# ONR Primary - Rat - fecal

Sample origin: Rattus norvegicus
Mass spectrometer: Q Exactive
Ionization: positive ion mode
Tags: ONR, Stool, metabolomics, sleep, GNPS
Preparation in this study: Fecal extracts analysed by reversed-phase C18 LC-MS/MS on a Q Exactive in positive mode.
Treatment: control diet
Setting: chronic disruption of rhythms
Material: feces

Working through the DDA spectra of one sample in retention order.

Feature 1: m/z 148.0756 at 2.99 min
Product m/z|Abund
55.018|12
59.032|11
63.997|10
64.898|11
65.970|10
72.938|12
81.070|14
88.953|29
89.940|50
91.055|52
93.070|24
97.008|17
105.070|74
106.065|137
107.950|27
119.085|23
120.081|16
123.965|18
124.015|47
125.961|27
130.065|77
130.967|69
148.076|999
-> Composition C9H10NO+; not identified further. Estimated probability 1.00.
Assigned peaks: 148.076 = C9H10NO+ (precursor); 130.065 = C9H8N+ (loss of H2O); 120.081 = C8H10N+ (loss of CO); 106.065 = C7H8N+ (loss of C2H2O); 105.070 = C8H9+ (loss of HNCO); 93.070 = C7H9+ (loss of C2HNO); 91.055 = C7H7+ (loss of C2H3NO); 81.070 = C6H9+ (loss of C3HNO); 55.018 = C3H3O+ (loss of C6H7N)
Chance of each structure for C9H9NO [M+H]+: O=C1CCc2ccccc2N1 (0.38); 2,3-dihydro-1H-quinolin-4-one, O=C1CCNc2ccccc21 (0.05); other (0.57)

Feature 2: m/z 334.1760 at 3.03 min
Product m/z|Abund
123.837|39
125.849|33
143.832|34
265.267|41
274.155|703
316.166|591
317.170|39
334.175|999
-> Ion C17H24N3O4+, likely [M+H]+ of C17H23N3O4; structure open. Estimated probability 0.90.
Assigned peaks: 334.175 = C17H24N3O4+ (precursor); 316.166 = C17H22N3O3+ (loss of H2O); 274.155 = C15H20N3O2+ (loss of C2H4O2)

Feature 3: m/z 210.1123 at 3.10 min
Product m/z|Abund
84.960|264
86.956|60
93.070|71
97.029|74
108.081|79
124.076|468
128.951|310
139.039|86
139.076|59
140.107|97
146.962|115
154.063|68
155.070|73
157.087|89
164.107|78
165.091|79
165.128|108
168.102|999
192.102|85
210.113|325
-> Composition C11H16NO3+; not identified further. Estimated probability 0.99.
Assigned peaks: 210.113 = C11H16NO3+ (precursor); 192.102 = C11H14NO2+ (loss of H2O); 168.102 = C9H14NO2+ (loss of C2H2O); 165.091 = C10H13O2+ (loss of CH3NO); 164.107 = C10H14NO+ (loss of CH2O2); 155.070 = C8H11O3+ (loss of C3H5N); 140.107 = C8H14NO+ (loss of C3H2O2); 139.076 = C8H11O2+ (loss of C3H5NO); 139.039 = C7H7O3+ (loss of C4H9N); 124.076 = C7H10NO+ (loss of C4H6O2); 108.081 = C7H10N+ (loss of C4H6O3); 97.029 = C5H5O2+ (loss of C6H11NO); 93.070 = C7H9+ (loss of C4H7NO3)

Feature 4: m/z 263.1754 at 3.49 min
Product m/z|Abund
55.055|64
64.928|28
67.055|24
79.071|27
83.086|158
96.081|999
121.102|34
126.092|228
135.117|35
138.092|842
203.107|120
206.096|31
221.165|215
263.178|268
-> Ion formula probably C15H23N2O2+. Estimated probability 0.58.
Assigned peaks: 263.178 = C15H23N2O2+ (precursor); 221.165 = C13H21N2O+ (loss of C2H2O); 203.107 = C13H15O2+ (loss of C2H8N2); 138.092 = C8H12NO+ (loss of C7H11NO); 126.092 = C7H12NO+ (loss of C8H11NO); 96.081 = C6H10N+ (loss of C9H13NO2); 83.086 = C6H11+ (loss of C9H12N2O2); 55.055 = C4H7+

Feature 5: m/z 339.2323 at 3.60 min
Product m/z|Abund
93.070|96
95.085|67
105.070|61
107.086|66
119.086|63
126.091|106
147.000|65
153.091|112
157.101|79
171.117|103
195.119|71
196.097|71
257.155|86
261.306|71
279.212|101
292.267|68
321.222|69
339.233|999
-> Composition C23H31O2+; not identified further. Estimated probability 0.90.
Assigned peaks: 339.233 = C23H31O2+ (precursor); 321.222 = C23H29O+ (loss of H2O); 279.212 = C21H27+ (loss of C2H4O2); 257.155 = C17H21O2+ (loss of C6H10); 171.117 = C13H15+ (loss of C10H16O2); 157.101 = C12H13+ (loss of C11H18O2); 153.091 = C9H13O2+ (loss of C14H18); 119.086 = C9H11+; 107.086 = C8H11+; 105.070 = C8H9+; 95.085 = C7H11+; 93.070 = C7H9+
Chance of each structure: Digitoxigenin, CC12CCC(O)CC1CCC1C2CCC2(C)C(C3=CC(=O)OC3)CCC12O as [M+H-2H2O]+ (0.15); C=C1C=C2CCC3C(=CCC4(C)C3CCC43CCC(=O)O3)C2(C)CC1 as [M+H]+ (0.04); C=C1C=C2CC(C)C3C(=CCC4C3CCC43CCC(=O)O3)C2(C)CC1 as [M+H]+ (0.04); other (0.77)
